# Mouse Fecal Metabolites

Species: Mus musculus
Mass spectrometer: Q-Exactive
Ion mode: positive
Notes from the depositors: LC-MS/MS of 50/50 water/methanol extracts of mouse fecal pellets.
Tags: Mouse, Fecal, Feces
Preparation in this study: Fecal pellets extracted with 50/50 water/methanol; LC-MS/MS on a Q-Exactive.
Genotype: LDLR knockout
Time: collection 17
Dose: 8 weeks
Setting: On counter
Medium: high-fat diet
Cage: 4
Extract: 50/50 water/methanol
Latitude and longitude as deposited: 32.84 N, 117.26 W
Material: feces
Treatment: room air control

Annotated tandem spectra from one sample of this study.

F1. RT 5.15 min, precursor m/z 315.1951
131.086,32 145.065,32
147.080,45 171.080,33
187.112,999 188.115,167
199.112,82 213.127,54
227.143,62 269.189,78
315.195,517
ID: [M+H]+ of 1,4a-dimethyl-9-oxo-7-propan-2-yl-3,4,10,10a-tetrahydro-2H-phenanthrene-1-carboxylic acid (C20H26O3); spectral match. CC(C)c1ccc2c(c1)C(=O)CC1C(C)(C(=O)O)CCCC21C. Compound class: Prenol lipids.

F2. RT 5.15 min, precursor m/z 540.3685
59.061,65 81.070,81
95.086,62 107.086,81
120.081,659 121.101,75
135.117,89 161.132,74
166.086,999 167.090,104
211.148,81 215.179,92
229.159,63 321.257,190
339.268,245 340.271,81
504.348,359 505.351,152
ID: C33H49NO5, seen as [M+H]+. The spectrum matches Phe-DCA, CC(CCC(=O)NC(Cc1ccccc1)C(=O)O)C1CCC2C3CCC4CC(O)CCC4(C)C3CC(O)C12C (MSI level 2). The isomer Phe-HDCA (CC(CCC(=O)NC(Cc1ccccc1)C(=O)O)C1CCC2C3CC(O)C4CC(O)CCC4(C)C3CCC12C) fits about as well.

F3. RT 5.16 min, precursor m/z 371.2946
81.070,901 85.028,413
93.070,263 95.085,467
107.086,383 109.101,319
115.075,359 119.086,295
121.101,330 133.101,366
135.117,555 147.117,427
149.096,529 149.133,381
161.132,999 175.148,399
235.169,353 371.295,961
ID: Ion formula C25H39O2+; adduct and structure open. Class: Steroids and steroid derivatives. (p = 1.00)

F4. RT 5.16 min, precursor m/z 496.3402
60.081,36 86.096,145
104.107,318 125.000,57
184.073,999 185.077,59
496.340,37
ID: [M+H]+ of LPC 16:0, C24H50NO7P (rule-based lipid annotation).

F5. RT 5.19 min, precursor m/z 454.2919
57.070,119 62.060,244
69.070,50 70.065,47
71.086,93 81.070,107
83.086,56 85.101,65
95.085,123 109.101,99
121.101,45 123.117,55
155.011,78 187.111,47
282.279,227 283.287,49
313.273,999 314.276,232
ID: [M+H]+ of LPE 16:0, C21H44NO7P (rule-based lipid annotation).

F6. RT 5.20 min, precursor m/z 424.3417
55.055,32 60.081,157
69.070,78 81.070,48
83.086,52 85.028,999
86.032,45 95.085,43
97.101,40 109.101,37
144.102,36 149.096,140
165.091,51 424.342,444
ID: Ion formula C25H46NO4+; adduct and structure open. Class: Fatty Acyls. (p = 1.00)

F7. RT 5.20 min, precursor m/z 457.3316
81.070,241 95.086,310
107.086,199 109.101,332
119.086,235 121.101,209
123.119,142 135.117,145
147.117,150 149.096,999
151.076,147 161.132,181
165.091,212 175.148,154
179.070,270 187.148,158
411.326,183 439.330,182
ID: Level 3: related to the [M+H]+ ion of Betulonic acid, C=C(C)C1CCC2(C(=O)O)CCC3(C)C(CCC4C5(C)CCC(=O)C(C)(C)C5CCC43C)C12, with +O -CH2 (+1.9793 Da). Ion C29H45O4+, neutral C29H44O4. The formula is firmer than the structure.

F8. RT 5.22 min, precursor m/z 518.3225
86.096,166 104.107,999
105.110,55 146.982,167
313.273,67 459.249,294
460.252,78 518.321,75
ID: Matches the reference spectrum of LPC 16:0: C24H50NO7P, ion [M+Na]+. Branching and the place of the chain on the backbone are not determined. Compound class: lysophosphatidylcholine.

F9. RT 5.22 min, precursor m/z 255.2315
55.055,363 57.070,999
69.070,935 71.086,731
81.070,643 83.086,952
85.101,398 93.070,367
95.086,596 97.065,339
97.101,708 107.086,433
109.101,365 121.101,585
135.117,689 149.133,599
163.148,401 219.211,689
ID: Ion formula C16H31O2+; adduct and structure open. Class: Fatty Acyls. (p = 1.00)

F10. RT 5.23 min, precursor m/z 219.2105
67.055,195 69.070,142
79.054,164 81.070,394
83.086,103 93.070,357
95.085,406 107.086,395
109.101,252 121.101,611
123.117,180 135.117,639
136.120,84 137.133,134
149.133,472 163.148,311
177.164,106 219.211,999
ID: Ion formula C16H27+; adduct and structure open. (p = 1.00)

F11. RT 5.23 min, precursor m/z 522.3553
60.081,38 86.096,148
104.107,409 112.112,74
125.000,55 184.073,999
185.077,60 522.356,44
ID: Level 3: LPC 18:1 | C26H52NO7P | [M+H]+.

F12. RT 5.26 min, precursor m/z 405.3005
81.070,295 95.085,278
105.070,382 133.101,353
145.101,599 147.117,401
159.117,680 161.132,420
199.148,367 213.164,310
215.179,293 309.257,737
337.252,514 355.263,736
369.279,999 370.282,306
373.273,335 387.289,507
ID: C25H40O4, [M+H]+: methyl (3alpha)-3-hydroxy-12-oxocholan-24-oate or an isomer (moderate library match). COC(=O)CCC(C)C1CCC2C3CCC4CC(O)CCC4(C)C3CC(=O)C12C. (Steroids and steroid derivatives)

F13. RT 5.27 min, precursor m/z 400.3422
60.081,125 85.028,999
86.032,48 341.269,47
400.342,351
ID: Ion formula C23H46NO4+; adduct and structure open. Class: Fatty Acyls. (p = 1.00)

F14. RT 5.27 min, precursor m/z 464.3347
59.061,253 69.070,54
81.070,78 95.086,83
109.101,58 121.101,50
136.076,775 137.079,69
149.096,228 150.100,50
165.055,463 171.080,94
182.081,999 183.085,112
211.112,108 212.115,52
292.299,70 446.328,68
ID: Ion C27H46NO5+, likely [M+H]+ of C27H45NO5; structure open. Class: Carboxylic acids and derivatives. (p = 0.96)

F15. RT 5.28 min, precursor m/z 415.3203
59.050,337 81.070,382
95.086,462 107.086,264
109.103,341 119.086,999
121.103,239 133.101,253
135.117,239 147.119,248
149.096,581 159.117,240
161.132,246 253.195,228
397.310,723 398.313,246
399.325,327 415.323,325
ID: Ion formula C27H43O3+; adduct and structure open. Class: Steroids and steroid derivatives. (p = 1.00)

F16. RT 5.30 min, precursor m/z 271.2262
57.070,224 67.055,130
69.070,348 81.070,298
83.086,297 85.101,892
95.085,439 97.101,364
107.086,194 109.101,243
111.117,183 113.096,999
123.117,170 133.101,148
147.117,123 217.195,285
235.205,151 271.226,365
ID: Ion formula C16H31O3+; adduct and structure open. (p = 1.00)

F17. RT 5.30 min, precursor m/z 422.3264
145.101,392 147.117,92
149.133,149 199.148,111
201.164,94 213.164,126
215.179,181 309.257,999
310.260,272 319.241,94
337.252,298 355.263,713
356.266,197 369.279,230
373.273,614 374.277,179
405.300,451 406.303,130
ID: methyl (3alpha)-3-hydroxy-12-oxocholan-24-oate, COC(=O)CCC(C)C1CCC2C3CCC4CC(O)CCC4(C)C3CC(=O)C12C or a close isomer (C25H40O4, [M+NH4]+). Class: Steroids and steroid derivatives. (p = 0.91).
Candidates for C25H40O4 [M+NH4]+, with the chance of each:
methyl (3alpha)-3-hydroxy-12-oxocholan-24-oate, COC(=O)CCC(C)C1CCC2C3CCC4CC(O)CCC4(C)C3CC(=O)C12C, p=0.36
COC1CCC2(C)C(CCC3C2CC(=O)C2(C)C(C(C)CCC(=O)O)CCC32)C1, p=0.09
COC(=O)CCC(C)C1CCC2C3CCC4CCCCC4(C)C3C(O)C(=O)C12C, p=0.03
not listed, p=0.52

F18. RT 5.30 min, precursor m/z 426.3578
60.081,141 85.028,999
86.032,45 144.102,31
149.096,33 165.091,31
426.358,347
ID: Ion formula C25H48NO4+; adduct and structure open. Class: Fatty Acyls. (p = 1.00)

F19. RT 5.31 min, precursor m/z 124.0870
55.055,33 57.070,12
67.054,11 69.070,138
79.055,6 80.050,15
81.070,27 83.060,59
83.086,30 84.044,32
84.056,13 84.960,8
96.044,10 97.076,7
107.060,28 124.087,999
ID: Ion formula C6H10N3+; adduct and structure open. (p = 1.00)

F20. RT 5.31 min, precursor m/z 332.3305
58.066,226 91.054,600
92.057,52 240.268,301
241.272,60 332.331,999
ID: Benzyl-dimethyl-tetradecylammonium, CCCCCCCCCCCCCC[N+](C)(C)Cc1ccccc1 or a close isomer (C23H42N, [M]+). Class: Benzene and substituted derivatives. (p = 0.97).
Candidates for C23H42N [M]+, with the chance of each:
Benzyl-dimethyl-tetradecylammonium, CCCCCCCCCCCCCC[N+](C)(C)Cc1ccccc1, p=0.97
not listed, p=0.03

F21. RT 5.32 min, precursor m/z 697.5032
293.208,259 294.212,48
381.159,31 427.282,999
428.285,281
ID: No confident match or formula.

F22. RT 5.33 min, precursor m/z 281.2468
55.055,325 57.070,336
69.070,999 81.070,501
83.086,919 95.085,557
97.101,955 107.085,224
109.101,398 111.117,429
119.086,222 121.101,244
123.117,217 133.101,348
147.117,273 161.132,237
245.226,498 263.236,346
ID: Ion formula C18H33O2+; adduct and structure open. Class: Fatty Acyls. (p = 1.00)

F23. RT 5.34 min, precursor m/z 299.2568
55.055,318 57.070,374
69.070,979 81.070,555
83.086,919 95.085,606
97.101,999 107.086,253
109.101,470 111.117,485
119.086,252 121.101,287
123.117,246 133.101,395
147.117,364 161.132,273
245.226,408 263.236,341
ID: Ion formula C18H35O3+; adduct and structure open. (p = 1.00)

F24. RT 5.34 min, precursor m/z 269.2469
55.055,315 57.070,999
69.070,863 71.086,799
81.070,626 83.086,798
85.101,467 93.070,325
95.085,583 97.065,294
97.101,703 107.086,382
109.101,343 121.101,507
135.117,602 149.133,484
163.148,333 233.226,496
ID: Ion formula C17H33O2+; adduct and structure open. Class: Fatty Acyls. (p = 1.00).
Candidates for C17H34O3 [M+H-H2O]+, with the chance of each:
methyl 7-hydroxyhexadecanoate, CCCCCCCCCC(O)CCCCCC(=O)OC, p=0.07
methyl 10-hydroxyhexadecanoate, CCCCCCC(O)CCCCCCCCC(=O)OC, p=0.07
methyl 8-hydroxyhexadecanoate, CCCCCCCCC(O)CCCCCCC(=O)OC, p=0.06
methyl 6-hydroxyhexadecanoate, CCCCCCCCCCC(O)CCCCC(=O)OC, p=0.05
methyl 9-hydroxyhexadecanoate, CCCCCCCC(O)CCCCCCCC(=O)OC, p=0.03
not listed, p=0.72

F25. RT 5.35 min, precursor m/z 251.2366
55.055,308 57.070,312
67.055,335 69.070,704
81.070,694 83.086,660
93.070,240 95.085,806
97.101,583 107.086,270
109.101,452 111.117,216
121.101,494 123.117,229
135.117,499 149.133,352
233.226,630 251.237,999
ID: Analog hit: FA 18:1 | [M+H-H2O]+ | delta -14.0157 | -CH2. Ion formula C17H31O+.

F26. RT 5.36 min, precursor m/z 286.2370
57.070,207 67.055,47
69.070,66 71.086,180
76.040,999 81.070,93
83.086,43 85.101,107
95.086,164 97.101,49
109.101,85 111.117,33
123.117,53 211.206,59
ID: Gly-C14:0, C16H31NO3, [M+H]+, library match (level 2). SMILES CCCCCCCCCCCCCC(=O)NCC(=O)O Chain, branch and double-bond positions are not determined. (Carboxylic acids and derivatives)

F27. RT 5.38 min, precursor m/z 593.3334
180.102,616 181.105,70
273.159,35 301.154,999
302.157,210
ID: Ion formula C33H45N4O6+; adduct and structure open. Class: Tetrapyrroles and derivatives. (p = 1.00)

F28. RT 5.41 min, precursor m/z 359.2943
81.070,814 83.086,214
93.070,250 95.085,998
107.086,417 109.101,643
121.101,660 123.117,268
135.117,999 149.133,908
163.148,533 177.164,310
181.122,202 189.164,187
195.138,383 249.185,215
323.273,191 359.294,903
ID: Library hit: Lithocholic acid; C24H40O3; [M+H-H2O]+; C(CC(=O)O)C(C)C1CCC2C3CCC4CC(O)CCC4(C)C3CCC12C. Class: Steroids and steroid derivatives.

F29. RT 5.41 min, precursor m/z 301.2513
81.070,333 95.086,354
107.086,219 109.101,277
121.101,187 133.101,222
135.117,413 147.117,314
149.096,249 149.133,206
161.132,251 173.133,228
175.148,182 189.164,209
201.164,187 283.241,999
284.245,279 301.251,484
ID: Ion formula C21H33O+; adduct and structure open. (p = 0.99).
Candidates, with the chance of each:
3alpha-hydroxy-5alpha-pregnan-20-one, CC(=O)C1CCC2C3CCC4CC(O)CCC4(C)C3CCC12C as [M+H-H2O]+, p=0.16
5alpha-Pregn-2-en-20-one, CC(=O)C1CCC2C3CCC4CC=CCC4(C)C3CCC12C as [M+H]+, p=0.04
not listed, p=0.80
